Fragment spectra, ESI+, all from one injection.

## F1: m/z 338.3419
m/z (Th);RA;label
338.342;999;C22H44NO+ (precursor)
321.316;431;C22H41O+
303.305;333;C22H39+
97.101;288;C7H13+
83.086;196;C6H11+
111.117;161;C8H15+
95.086;158;C7H11+
81.070;136;C6H9+
69.070;134;C5H9+
109.101;133;C8H13+
149.133;120;C11H17+
71.086;114;C5H11+
135.117;112;C10H15+
114.092;106;C6H12NO+
57.070;90;C4H9+
121.101;88;C9H13+
123.117;84;C9H15+
137.133;80;C10H17+
85.101;79;C6H13+
128.107;75;C7H14NO+
125.096;70;C8H13O+
111.081;69;C7H11O+
Assignment: C22H43NO, seen as [M+H]+: FA 22:1 amide. The chain is known only by its carbons and double bonds.

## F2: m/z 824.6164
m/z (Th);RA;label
184.073;999;C5H15NO4P+
824.619;23;C47H87NO8P+ (precursor)
812.514;20;
485.136;20;
210.222;17;
177.225;14;
79.895;13;
Assignment: Ion formula C47H87NO8P+; adduct and structure open. Likely class: Glycerophospholipids.

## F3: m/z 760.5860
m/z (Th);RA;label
184.074;999;C5H15NO4P+
760.586;26;C42H83NO8P+ (precursor)
86.097;17;
Assignment: Ion C42H83NO8P+, likely [M+H]+ of C42H82NO8P; structure open. Likely class: Glycerophospholipids.

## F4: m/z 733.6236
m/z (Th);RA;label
184.074;999;C5H15NO4P+
185.077;51;
86.097;18;
Assignment: Ion C41H86N2O6P+, likely [M+H]+ of C41H85N2O6P; structure open. Likely class: Sphingolipids.

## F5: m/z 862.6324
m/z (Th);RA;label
184.073;999;C5H15NO4P+
812.315;49;
502.140;45;
221.835;40;
104.052;37;
133.851;37;
84.117;35;
Assignment: phosphatidylcholine; PC 42:6; C50H88NO8P; [M+H]+. Only the total of carbons and double bonds is known.

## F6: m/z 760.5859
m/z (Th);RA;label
184.074;999;C5H15NO4P+
760.585;29;C42H83NO8P+ (precursor)
86.096;18;
Assignment: Ion C42H83NO8P+, likely [M+H]+ of C42H82NO8P; structure open.

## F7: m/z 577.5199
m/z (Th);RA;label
577.519;999;C37H69O4+ (precursor)
95.086;338;C7H11+
135.117;133;C10H15+
121.101;118;C9H13+
81.070;115;C6H9+
97.101;107;C7H13+
235.056;102;
109.101;95;C8H13+
57.070;91;C4H9+
98.035;89;
400.308;84;
103.995;76;
104.003;73;
Assignment: Ion C37H69O4+, likely [M+H-H2O]+ of C37H70O5; structure open.

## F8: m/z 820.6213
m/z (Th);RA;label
184.073;999;C5H15NO4P+
301.207;31;
174.094;30;
194.774;30;
150.946;28;
175.049;28;
123.021;27;
239.159;26;
59.038;25;
Assignment: Level 3: PC O-40:6 | C48H86NO7P | [M+H]+.

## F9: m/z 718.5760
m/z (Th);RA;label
184.074;999;C5H15NO4P+
577.519;128;C37H69O4+
718.575;27;C40H81NO7P+ (precursor)
86.097;21;
341.306;16;
478.332;10;
Assignment: Lipid: PC O-32:1 (C40H80NO7P, [M+H]+). Sum composition; the individual chains are not resolved.

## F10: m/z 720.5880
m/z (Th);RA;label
184.073;999;C5H15NO4P+
579.526;201;
185.077;119;
59.061;83;
186.078;40;
720.590;33;C40H83NO7P+ (precursor)
578.518;29;
86.096;21;
Assignment: [M+H]+ of PC O-32:0, C40H82NO7P (rule-based lipid annotation). Only the total of carbons and double bonds is known.

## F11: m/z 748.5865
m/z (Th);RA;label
184.074;999;C5H15NO4P+
748.586;30;C41H83NO8P+ (precursor)
86.097;18;
607.549;11;
Assignment: [M+H]+ of PC 33:0, C41H82NO8P.

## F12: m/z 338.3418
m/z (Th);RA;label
338.342;999;C22H44NO+ (precursor)
321.315;313;C22H41O+
303.304;295;C22H39+
97.101;232;C7H13+
83.086;183;C6H11+
95.086;134;C7H11+
128.107;129;C7H14NO+
81.070;127;C6H9+
57.070;117;C4H9+
69.070;117;C5H9+
111.117;117;C8H15+
109.102;111;C8H13+
121.102;109;C9H13+
149.133;104;C11H17+
135.117;97;C10H15+
163.149;96;
71.086;90;C5H11+
125.133;83;C9H17+
111.081;55;C7H11O+
100.076;54;C5H10NO+
114.091;52;C6H12NO+
125.096;48;C8H13O+
Assignment: Lipid FA 22:1 amide (C22H43NO, [M+H]+), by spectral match. Double-bond position and branching are not determined.

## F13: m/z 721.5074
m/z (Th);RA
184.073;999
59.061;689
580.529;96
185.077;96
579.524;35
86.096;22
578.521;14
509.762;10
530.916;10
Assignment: Unassigned.

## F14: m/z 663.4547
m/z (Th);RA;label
495.266;999;C30H40O4P+
551.329;926;C34H48O4P+
607.391;483;C38H56O4P+
439.204;133;C26H32O4P+
663.455;114;C42H64O4P+ (precursor)
383.140;20;C22H24O4P+
57.070;10;
Assignment: C42H63O4P, seen as [M+H]+. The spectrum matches Tris(2,4-di-tert-butylphenyl)phosphate, CC(C)(C)c1cc(C(C)(C)C)ccc1OP(=O)(Oc1ccc(C(C)(C)C)cc1C(C)(C)C)Oc1ccc(C(C)(C)C)cc1C(C)(C)C (MSI level 2). Isomers are not excluded. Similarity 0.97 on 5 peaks.

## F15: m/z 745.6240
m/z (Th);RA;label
604.539;999;
184.073;579;C5H15NO4P+
603.535;66;
95.086;55;C7H11+
265.253;52;C18H33O+
266.255;49;
185.077;45;
81.070;42;C6H9+
109.101;39;
605.541;32;
83.085;29;
135.117;27;
97.101;26;
69.070;23;
121.101;21;
67.054;21;
96.089;17;
308.296;17;
111.117;16;
149.133;15;
339.291;14;
86.097;13;
Assignment: Level 3: SM 37:1;O2 | C42H85N2O6P | [M+H]+. Only the total of carbons and double bonds is known.

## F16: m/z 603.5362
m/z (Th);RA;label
603.534;999;C39H71O4+ (precursor)
95.086;290;C7H11+
97.101;233;C7H13+
81.070;124;C6H9+
109.101;84;C8H13+
265.254;81;
149.132;78;C11H17+
307.079;70;
255.861;70;
392.232;69;
121.101;67;C9H13+
68.063;62;
196.088;56;
Assignment: Ion C39H71O4+, likely [M+H-H2O]+ of C39H72O5; structure open. Likely class: Glycerolipids.

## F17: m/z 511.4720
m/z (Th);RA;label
71.086;999;C5H11+
57.070;912;C4H9+
129.055;888;C6H9O3+
85.101;672;C6H13+
111.044;375;C6H7O2+
101.060;240;C5H9O2+
99.117;118;C7H15+
311.258;104;C19H35O3+
113.133;98;C8H17+
147.066;94;C6H11O4+
127.148;86;C9H19+
290.004;59;
92.923;54;
50.959;44;
Assignment: Ion formula C32H63O4+; adduct and structure open.

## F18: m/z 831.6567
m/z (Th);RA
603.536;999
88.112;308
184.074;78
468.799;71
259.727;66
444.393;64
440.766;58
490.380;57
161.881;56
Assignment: Not annotated.

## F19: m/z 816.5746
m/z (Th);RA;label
631.567;999;C41H75O4+
184.074;144;
186.078;82;
95.086;71;C7H11+
185.077;60;
109.101;48;C8H13+
97.101;45;C7H13+
67.055;22;
57.070;20;
632.568;20;
273.258;19;
378.301;19;
81.070;18;
341.304;17;
123.117;15;
71.086;15;
291.267;14;
507.438;13;
121.102;13;
83.086;13;
608.091;12;
347.292;12;
Assignment: Lipid: PS 38:2 (C44H82NO10P, [M+H]+). Only the total of carbons and double bonds is known.

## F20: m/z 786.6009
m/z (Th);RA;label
184.074;999;C5H15NO4P+
786.601;25;C44H85NO8P+ (precursor)
86.097;23;
Assignment: Ion formula C44H85NO8P+; adduct and structure open.

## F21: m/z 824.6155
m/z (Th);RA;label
184.074;999;C5H15NO4P+
185.077;29;
86.096;21;
679.430;18;
229.916;17;
197.811;16;
138.855;15;
92.884;14;
Assignment: Ion formula C47H87NO8P+; adduct and structure open.

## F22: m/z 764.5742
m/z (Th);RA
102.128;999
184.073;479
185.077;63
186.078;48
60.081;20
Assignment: Unknown.

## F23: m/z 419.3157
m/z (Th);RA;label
71.086;999;C5H11+
149.023;846;C8H5O3+
85.101;478;C6H13+
57.070;272;C4H9+
407.339;55;
178.048;40;
97.047;39;
Assignment: Ion C26H43O4+; neutral C26H42O4, RDBE 6; structure open.

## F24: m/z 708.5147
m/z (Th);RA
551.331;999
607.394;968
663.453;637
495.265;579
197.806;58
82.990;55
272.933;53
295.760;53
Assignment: Unassigned.

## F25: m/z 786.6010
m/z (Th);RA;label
184.074;999;C5H15NO4P+
786.602;29;C44H85NO8P+ (precursor)
86.097;19;
Assignment: Ion formula C44H85NO8P+; adduct and structure open.

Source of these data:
Species: Homo sapiens
Instrument: Thermo Q Exactive Orbitrap
Material: prostate cancer cells
Strain: 22Rv1
Extract: butanol-methanol 1:1
Genotype: wild type control
This injection: condition: 22rv1_CTL; chromatography: Reversed phase; Acquity CSH C18 (100 x 2.1mm, 1.7um)
Title: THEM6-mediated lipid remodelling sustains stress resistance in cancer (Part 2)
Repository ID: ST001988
